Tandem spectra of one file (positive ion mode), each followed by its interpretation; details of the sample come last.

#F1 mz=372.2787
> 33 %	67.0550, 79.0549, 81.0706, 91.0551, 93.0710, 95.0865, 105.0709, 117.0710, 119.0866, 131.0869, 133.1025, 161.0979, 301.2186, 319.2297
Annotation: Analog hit: Limaprost | CCCCC(C)CC(O)C=CC1C(O)CC(=O)C1CCCCC=CC(=O)O | [M+NH4]+ | delta -26.0157 | -C2H2. So [M+NH4]+ of C20H34O5. The link is tentative. Elutes at 353 s.
Peak formulas, by exact mass: 319.2297 C20H31O3+ loss of 2 H2O + NH3 | 301.2186 C20H29O2+ loss of H9NO3 | 133.1025 C10H13+ | 131.0869 C10H11+ | 119.0866 C9H11+ | 117.0710 C9H9+ | 105.0709 C8H9+ | 95.0865 C7H11+ | 93.0710 C7H9+ | 91.0551 C7H7+ | 81.0706 C6H9+ | 79.0549 C6H7+ | 67.0550 C5H7+

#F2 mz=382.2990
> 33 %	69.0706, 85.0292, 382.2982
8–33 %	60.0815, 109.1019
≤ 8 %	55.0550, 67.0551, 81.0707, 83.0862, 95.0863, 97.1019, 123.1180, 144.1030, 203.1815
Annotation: CAR 15:2, C22H39NO4, [M+H]+; acylcarnitine by its class-specific fragments. Elutes at 375 s.
Peak formulas, by exact mass: 382.2982 precursor | 203.1815 C15H23+ | 144.1030 C7H14NO2+ | 123.1180 C9H15+ | 109.1019 C8H13+ | 95.0863 C7H11+ | 85.0292 C4H5O2+ | 83.0862 C6H11+ | 81.0707 C6H9+ | 69.0706 C5H9+ | 67.0551 C5H7+ | 60.0815 C3H10N+ | 55.0550 C4H7+

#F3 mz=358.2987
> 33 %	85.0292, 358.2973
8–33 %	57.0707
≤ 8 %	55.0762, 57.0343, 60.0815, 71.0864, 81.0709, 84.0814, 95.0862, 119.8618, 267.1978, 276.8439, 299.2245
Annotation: CAR 13:0, C20H39NO4, [M+H]+; acylcarnitine by its class-specific fragments. Elutes at 383 s.
Peak formulas, by exact mass: 358.2973 precursor | 299.2245 C17H31O4+ loss of C3H9N | 85.0292 C4H5O2+ | 84.0814 C5H10N+ | 81.0709 C6H9+ | 60.0815 C3H10N+ | 57.0707 C4H9+

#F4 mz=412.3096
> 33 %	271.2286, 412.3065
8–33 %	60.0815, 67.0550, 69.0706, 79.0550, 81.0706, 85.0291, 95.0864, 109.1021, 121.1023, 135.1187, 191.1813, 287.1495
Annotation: Fragments are those of a acylcarnitine. Mass fits CAR 16:2;O, C23H41NO5, as [M+H]+. Elutes at 392 s.
Peak formulas, by exact mass: 412.3065 precursor | 271.2286 C16H31O3+ | 191.1813 C14H23+ | 135.1187 C10H15+ | 121.1023 C9H13+ | 109.1021 C8H13+ | 95.0864 C7H11+ | 85.0291 C4H5O2+ | 81.0706 C6H9+ | 79.0550 C6H7+ | 69.0706 C5H9+ | 67.0550 C5H7+ | 60.0815 C3H10N+

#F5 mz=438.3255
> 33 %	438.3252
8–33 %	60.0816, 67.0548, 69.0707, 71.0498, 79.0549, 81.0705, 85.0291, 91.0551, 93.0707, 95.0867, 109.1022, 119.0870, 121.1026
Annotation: Lipid: CAR 18:3;O (C25H43NO5, [M+H]+). Elutes at 394 s.
Peak formulas, by exact mass: 438.3252 precursor | 121.1026 C9H13+ | 119.0870 C9H11+ | 109.1022 C8H13+ | 95.0867 C7H11+ | 93.0707 C7H9+ | 91.0551 C7H7+ | 85.0291 C4H5O2+ | 81.0705 C6H9+ | 79.0549 C6H7+ | 71.0498 C4H7O+ | 69.0707 C5H9+ | 67.0548 C5H7+ | 60.0816 C3H10N+

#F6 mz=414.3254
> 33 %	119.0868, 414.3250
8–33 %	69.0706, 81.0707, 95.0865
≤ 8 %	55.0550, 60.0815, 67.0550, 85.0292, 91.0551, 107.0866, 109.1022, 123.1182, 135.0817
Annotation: The ion is C23H44NO5+. Elutes at 399 s.
Peak formulas, by exact mass: 414.3250 precursor | 135.0817 C9H11O+ | 123.1182 C9H15+ | 119.0868 C9H11+ | 109.1022 C8H13+ | 107.0866 C8H11+ | 95.0865 C7H11+ | 91.0551 C7H7+ | 85.0292 C4H5O2+ | 81.0707 C6H9+ | 69.0706 C5H9+ | 67.0550 C5H7+ | 60.0815 C3H10N+ | 55.0550 C4H7+

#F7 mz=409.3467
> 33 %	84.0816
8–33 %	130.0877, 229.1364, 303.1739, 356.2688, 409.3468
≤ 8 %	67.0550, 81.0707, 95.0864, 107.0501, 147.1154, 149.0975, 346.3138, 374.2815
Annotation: Level 3: related to FA 18:4 amide of lysine, with +H4 (+4.0313 Da). Ion C24H45N2O3+, neutral C24H44N2O3. The scaffold is a hypothesis. Elutes at 417 s.
Peak formulas, by exact mass: 409.3468 precursor | 346.3138 C23H40NO+ loss of CH5NO2 | 147.1154 C6H15N2O2+ | 130.0877 C6H12NO2+ | 107.0501 C7H7O+ | 95.0864 C7H11+ | 84.0816 C5H10N+ | 81.0707 C6H9+ | 67.0550 C5H7+

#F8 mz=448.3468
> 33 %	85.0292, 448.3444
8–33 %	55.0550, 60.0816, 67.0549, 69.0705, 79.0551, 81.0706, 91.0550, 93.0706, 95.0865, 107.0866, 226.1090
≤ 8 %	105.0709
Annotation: The ion is C27H46NO4+. Likely class: Fatty Acyls. Elutes at 421 s.
Peak formulas, by exact mass: 448.3444 precursor | 226.1090 C11H16NO4+ | 107.0866 C8H11+ | 105.0709 C8H9+ | 95.0865 C7H11+ | 93.0706 C7H9+ | 91.0550 C7H7+ | 85.0292 C4H5O2+ | 81.0706 C6H9+ | 79.0551 C6H7+ | 69.0705 C5H9+ | 67.0549 C5H7+ | 60.0816 C3H10N+ | 55.0550 C4H7+

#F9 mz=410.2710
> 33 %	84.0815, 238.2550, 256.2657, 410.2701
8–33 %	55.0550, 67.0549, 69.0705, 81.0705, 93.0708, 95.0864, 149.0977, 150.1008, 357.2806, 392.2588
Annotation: Best ion formula, uncertain: C19H41NO6P+. Likely class: Glycerophospholipids. Elutes at 425 s.
Peak formulas, by exact mass: 410.2701 precursor | 392.2588 C19H39NO5P+ loss of H2O | 256.2657 C16H34NO+ | 238.2550 C16H32N+ | 149.0977 C10H13O+ | 95.0864 C7H11+ | 93.0708 C7H9+ | 84.0815 C5H10N+ | 81.0705 C6H9+ | 69.0705 C5H9+ | 67.0549 C5H7+ | 55.0550 C4H7+

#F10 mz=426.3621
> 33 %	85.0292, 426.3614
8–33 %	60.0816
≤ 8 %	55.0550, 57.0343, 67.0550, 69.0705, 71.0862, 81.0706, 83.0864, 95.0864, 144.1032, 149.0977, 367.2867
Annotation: Level 3: CAR 18:1 | C25H47NO4 | [M+H]+. Elutes at 436 s.
Peak formulas, by exact mass: 426.3614 precursor | 85.0292 C4H5O2+ | 60.0816 C3H10N+

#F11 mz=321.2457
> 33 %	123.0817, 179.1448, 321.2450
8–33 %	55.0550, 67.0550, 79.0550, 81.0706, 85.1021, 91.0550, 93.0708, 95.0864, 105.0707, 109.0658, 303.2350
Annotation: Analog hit: FA 18:3;O | [M+H-H2O]+ | delta +44.0262 | +C2H4O. That gives C20H33O3+. The link is tentative. Elutes at 445 s.
Peak formulas, by exact mass: 321.2450 precursor | 303.2350 C20H31O2+ loss of H2O | 179.1448 C12H19O+ | 123.0817 C8H11O+ | 109.0658 C7H9O+ | 105.0707 C8H9+ | 95.0864 C7H11+ | 93.0708 C7H9+ | 91.0550 C7H7+ | 81.0706 C6H9+ | 79.0550 C6H7+ | 67.0550 C5H7+ | 55.0550 C4H7+

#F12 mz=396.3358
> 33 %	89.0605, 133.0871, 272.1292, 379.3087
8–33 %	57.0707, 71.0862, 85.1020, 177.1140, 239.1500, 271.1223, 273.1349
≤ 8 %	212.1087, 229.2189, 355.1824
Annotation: Likely formula C20H42O6 ([M+NH4]+, ion C20H46NO6+). Elutes at 457 s.
Peak formulas, by exact mass: 379.3087 C20H43O6+ loss of NH3 | 239.1500 C10H23O6+ | 177.1140 C8H17O4+ | 133.0871 C6H13O3+ | 89.0605 C4H9O2+ | 85.1020 C6H13+ | 71.0862 C5H11+ | 57.0707 C4H9+
Candidates for C20H42O6 [M+NH4]+, with the chance of each: 2-[2-[2-[2-(2-decoxyethoxy)ethoxy]ethoxy]ethoxy]ethanol, CCCCCCCCCCOCCOCCOCCOCCOCCO, p=52% | CCCCC(C)CCCCOCCOCCOCCOCCOCCO, p=6% | CCCCCCC(C)CCOCCOCCOCCOCCOCCO, p=5% | CC(C)CCCCCCCOCCOCCOCCOCCOCCO, p=4% | CCCCCC(C)CCCOCCOCCOCCOCCOCCO, p=4% | none of these, p=29%

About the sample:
Source: Mus musculus
Instrument: Q Exactive
Title: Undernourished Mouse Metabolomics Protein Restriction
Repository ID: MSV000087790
